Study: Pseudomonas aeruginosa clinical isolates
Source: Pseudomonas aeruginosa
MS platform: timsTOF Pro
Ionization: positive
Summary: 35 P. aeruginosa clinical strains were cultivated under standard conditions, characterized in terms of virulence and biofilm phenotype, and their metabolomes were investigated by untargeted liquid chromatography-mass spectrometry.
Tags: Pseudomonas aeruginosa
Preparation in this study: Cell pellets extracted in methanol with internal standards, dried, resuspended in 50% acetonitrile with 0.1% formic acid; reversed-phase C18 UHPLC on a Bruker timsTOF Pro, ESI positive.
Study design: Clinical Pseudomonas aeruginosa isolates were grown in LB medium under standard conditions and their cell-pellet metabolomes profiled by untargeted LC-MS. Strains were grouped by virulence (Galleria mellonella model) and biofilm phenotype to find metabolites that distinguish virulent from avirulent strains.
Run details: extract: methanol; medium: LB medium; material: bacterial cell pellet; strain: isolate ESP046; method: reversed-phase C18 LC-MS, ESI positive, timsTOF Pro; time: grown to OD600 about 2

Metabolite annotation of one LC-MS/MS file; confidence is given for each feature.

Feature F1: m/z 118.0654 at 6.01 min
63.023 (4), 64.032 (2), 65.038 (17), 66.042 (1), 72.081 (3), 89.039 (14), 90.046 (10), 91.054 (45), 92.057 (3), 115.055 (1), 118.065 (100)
Composition C8H8N+; not identified further. May be an in-source fragment.

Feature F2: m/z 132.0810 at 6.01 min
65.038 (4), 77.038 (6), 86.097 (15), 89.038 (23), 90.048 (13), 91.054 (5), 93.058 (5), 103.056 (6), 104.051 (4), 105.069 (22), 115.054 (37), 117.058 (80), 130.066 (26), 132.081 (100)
Main product ions: 115.054 C9H7+, 105.069 C8H9+, 89.038 C7H5+, 77.038 C6H5+, 65.038 C5H5+. Composition C9H10N+; not identified further. May be an in-source fragment.

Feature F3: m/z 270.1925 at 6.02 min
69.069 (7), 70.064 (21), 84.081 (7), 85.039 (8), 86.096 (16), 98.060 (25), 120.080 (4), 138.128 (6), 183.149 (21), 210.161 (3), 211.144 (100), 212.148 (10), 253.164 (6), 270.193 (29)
Fragment formulas: 211.144 C11H19N2O2+, 183.149 C10H19N2O+, 98.060 C5H8NO+. Ion C12H24N5O2+, likely [M+H]+ of C12H23N5O2; structure open.
Ranked candidates for C12H23N5O2 [M+H]+: cyclo(L-Leu-Arg), CC(C)CC1NC(=O)C(CCCNC(=N)N)NC1=O: 0.44; CCC(C)C1NC(=O)C(CCCNC(=N)N)NC1=O (in silico): 0.07; other: 0.49

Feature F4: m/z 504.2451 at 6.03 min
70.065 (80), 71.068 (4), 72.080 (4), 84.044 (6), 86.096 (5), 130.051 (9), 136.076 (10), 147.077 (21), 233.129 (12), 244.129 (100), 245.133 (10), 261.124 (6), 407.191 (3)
Ion C24H34N5O7+, likely [M+H]+ of C24H33N5O7; structure open.
Ranked candidates for C24H33N5O7 [M+H]+: NC(=O)CCC(NC(=O)C1CCCN1C(=O)C(Cc1ccc(O)cc1)NC(=O)C1CCCN1)C(=O)O (in silico): 0.23; other: 0.77

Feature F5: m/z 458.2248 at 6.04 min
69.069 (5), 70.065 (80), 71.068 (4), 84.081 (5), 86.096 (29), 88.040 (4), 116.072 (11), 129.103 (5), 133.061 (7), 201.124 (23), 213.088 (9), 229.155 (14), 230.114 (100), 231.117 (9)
Composition C19H32N5O8+; not identified further.

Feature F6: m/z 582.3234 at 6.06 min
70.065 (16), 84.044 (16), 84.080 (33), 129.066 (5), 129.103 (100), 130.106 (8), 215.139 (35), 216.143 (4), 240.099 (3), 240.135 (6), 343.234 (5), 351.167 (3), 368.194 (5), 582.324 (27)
Ion C26H44N7O8+, likely [M+H]+ of C26H43N7O8; structure open. Class: Polypeptides.
Ranked candidates for C26H43N7O8 [M+H]+: CC(C)C(NC(=O)C1CCCN1C(=O)C(CCCCN)NC(=O)C(CCC(N)=O)NC(=O)C1CCC(=O)N1)C(=O)O (in silico): 0.21; other: 0.79

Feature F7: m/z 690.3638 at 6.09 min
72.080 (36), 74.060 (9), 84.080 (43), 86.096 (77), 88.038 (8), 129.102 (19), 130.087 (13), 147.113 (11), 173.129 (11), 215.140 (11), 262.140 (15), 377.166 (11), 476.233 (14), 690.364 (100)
Ion C29H52N7O12+, likely [M+H]+ of C29H51N7O12; structure open.

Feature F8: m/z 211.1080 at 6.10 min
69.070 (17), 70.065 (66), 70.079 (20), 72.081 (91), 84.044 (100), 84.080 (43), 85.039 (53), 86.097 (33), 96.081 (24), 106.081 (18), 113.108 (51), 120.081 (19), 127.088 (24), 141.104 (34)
Composition C10H15N2O3+; not identified further.
Ranked candidates for C10H16N2O4 [M+H-H2O]+: Pyroglutamylvaline, CC(C)C(NC(=O)C1CCC(=O)N1)C(=O)O: 0.22; other: 0.78
